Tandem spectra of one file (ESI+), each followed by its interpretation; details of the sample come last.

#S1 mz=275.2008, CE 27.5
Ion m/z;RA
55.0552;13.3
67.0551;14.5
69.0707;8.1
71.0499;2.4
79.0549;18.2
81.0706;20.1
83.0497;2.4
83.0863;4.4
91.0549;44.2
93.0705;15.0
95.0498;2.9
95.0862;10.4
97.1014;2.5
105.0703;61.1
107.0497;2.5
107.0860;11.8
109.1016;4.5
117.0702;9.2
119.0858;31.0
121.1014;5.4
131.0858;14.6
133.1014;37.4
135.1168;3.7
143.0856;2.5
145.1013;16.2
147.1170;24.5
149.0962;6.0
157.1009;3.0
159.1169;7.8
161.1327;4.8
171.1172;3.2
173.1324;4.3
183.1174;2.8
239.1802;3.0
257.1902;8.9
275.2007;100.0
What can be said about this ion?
Peaks explained: 105.0703 C8H9+, 91.0549 C7H7+. The ion is C18H27O2+. Class: Fatty Acyls. Estimated probability 1.00.

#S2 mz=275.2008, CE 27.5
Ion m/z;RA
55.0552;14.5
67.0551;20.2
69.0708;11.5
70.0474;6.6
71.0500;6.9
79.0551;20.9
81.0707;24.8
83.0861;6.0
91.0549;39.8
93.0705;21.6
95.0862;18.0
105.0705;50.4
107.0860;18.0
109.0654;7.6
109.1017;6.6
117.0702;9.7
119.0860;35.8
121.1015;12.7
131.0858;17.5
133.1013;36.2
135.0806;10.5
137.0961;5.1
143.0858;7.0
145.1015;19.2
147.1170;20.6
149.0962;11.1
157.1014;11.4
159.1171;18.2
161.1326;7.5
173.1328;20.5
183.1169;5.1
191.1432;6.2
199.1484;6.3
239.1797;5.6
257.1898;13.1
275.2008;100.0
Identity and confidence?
Fragments: 133.1013 C10H13+, 119.0860 C9H11+, 105.0705 C8H9+, 91.0549 C7H7+. The ion is C18H27O2+. Estimated probability 1.00.

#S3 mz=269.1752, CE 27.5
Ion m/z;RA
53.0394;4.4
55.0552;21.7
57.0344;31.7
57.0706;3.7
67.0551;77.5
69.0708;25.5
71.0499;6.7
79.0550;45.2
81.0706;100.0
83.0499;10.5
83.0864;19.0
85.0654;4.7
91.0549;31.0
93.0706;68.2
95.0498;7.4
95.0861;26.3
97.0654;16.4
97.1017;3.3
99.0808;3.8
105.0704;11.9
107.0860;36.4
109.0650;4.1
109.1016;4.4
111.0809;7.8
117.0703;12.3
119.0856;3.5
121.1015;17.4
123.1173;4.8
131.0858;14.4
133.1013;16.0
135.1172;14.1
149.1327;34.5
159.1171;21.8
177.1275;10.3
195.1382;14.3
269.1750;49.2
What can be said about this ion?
Fragment formulas: 149.1327 C11H17+, 107.0860 C8H11+, 93.0706 C7H9+, 81.0706 C6H9+, 79.0550 C6H7+, 67.0551 C5H7+. The ion is C15H25O4+. Estimated probability 1.00.

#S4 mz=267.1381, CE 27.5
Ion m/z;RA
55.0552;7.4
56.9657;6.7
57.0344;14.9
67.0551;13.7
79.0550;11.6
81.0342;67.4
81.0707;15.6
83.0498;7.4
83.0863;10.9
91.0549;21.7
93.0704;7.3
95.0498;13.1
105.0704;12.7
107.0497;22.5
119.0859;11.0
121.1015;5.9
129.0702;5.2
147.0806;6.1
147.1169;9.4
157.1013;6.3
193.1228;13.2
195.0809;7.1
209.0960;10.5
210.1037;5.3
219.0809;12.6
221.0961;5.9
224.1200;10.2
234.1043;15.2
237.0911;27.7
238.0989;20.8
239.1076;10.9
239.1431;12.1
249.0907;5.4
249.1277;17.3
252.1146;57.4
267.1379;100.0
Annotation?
Peaks explained: 237.0911 C16H13O2+, 107.0497 C7H7O+, 91.0549 C7H7+, 81.0342 C5H5O+. The ion is C18H19O2+. Estimated probability 0.99.

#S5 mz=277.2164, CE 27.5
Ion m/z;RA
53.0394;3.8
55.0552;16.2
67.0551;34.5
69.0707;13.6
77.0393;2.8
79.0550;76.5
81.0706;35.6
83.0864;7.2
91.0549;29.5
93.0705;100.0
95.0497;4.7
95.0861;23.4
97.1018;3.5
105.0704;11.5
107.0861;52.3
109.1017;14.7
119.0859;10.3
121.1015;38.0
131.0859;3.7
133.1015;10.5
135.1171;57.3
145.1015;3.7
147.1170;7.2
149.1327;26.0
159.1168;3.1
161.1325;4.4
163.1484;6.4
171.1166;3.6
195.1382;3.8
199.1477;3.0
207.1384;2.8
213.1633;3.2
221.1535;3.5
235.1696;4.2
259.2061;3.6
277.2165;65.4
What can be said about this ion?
Fragment formulas: 135.1171 C10H15+, 107.0861 C8H11+, 93.0705 C7H9+, 79.0550 C6H7+. The ion is C18H29O2+. Class: Fatty Acyls. Estimated probability 1.00.

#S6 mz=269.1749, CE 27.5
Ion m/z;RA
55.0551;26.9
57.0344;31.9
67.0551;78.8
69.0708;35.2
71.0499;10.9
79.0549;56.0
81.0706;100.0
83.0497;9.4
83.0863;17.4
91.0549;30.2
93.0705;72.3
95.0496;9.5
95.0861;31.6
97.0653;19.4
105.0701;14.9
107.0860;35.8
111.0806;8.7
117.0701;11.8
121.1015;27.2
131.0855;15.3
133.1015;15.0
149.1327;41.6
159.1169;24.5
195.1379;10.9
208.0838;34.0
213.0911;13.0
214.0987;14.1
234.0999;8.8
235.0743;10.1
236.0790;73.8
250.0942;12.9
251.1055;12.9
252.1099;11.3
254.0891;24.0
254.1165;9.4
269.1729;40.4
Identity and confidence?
Fragment formulas: 149.1327 C11H17+, 107.0860 C8H11+, 93.0705 C7H9+, 81.0706 C6H9+, 79.0549 C6H7+, 67.0551 C5H7+. The ion is C15H25O4+. Estimated probability 1.00.

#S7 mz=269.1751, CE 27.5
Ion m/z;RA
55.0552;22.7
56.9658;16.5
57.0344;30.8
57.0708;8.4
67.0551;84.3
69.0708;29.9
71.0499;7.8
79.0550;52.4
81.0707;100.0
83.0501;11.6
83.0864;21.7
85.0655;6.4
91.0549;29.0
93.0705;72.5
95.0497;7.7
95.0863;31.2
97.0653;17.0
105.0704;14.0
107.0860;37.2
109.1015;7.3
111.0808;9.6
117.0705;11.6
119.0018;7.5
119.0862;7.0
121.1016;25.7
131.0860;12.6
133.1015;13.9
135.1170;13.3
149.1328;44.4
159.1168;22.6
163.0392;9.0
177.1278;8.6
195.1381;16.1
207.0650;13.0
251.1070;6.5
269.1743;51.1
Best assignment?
The ion is C15H25O4+. Estimated probability 1.00.

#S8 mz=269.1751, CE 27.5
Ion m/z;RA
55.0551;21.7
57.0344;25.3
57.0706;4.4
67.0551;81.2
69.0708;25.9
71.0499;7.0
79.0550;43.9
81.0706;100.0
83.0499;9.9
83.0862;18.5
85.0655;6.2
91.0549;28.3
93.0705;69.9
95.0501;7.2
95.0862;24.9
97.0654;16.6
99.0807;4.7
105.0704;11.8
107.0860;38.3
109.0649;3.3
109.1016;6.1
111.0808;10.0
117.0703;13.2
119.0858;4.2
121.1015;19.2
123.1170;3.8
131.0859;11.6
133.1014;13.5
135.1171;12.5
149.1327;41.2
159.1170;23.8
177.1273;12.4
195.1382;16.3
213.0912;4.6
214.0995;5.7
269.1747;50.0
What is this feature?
Peaks explained: 81.0706 C6H9+, 67.0551 C5H7+. The ion is C15H25O4+. Estimated probability 1.00.

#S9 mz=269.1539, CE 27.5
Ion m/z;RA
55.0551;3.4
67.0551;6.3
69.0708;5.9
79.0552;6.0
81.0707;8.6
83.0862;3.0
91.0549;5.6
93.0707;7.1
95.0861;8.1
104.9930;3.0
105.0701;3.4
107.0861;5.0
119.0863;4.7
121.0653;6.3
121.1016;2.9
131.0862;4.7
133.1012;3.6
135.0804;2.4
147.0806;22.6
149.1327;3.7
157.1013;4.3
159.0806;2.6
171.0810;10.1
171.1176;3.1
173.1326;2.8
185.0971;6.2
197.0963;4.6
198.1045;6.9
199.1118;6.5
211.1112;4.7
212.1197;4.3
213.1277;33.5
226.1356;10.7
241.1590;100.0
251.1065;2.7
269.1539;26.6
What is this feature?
Main product ions: 241.1590 C17H21O+, 213.1277 C15H17O+, 171.0810 C12H11O+, 147.0806 C10H11O+. The ion is C18H21O2+. Estimated probability 0.98.

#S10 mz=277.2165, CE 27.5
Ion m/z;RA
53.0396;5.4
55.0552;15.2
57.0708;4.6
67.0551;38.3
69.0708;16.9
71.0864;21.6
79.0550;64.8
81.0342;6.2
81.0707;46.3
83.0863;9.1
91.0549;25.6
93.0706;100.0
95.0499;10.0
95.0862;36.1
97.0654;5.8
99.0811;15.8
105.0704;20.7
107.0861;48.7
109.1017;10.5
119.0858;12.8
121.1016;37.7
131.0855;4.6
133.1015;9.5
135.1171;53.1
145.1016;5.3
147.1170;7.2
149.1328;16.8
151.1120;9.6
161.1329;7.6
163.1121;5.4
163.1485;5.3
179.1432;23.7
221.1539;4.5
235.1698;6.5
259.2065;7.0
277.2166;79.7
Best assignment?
Assigned ions: 135.1171 C10H15+, 107.0861 C8H11+, 93.0706 C7H9+, 81.0707 C6H9+, 79.0550 C6H7+, 67.0551 C5H7+. The ion is C18H29O2+. Estimated probability 1.00.

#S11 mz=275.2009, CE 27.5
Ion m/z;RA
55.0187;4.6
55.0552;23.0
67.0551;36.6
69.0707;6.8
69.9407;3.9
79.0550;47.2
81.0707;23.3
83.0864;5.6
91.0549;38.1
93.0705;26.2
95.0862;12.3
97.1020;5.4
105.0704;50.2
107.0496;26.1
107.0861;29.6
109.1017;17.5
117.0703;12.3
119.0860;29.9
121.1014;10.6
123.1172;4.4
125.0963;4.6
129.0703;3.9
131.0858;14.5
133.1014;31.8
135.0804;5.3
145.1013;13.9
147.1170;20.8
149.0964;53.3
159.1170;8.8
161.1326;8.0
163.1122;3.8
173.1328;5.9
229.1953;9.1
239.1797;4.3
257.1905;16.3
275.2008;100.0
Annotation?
Assigned ions: 149.0964 C10H13O+, 105.0704 C8H9+. The ion is C18H27O2+. Class: Fatty Acyls. Estimated probability 1.00.

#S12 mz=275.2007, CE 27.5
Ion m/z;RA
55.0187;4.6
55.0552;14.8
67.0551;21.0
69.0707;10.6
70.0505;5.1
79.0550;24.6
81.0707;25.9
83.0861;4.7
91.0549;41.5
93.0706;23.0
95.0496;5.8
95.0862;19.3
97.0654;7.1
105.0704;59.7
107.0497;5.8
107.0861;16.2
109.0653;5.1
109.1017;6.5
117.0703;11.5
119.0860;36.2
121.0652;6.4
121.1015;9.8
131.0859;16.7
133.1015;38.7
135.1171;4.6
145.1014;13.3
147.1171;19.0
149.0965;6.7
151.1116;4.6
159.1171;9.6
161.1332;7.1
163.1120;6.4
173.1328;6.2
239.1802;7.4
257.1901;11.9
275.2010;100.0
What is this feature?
Fragments: 133.1015 C10H13+, 105.0704 C8H9+, 91.0549 C7H7+. The ion is C18H27O2+. Class: Fatty Acyls. Estimated probability 1.00.

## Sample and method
Study organism: Juncus setchuensis
Mass spectrometer: Q Exactive
Title: Reference metabolome of Juncus setchuensis, several tissues, redundant spectra removed
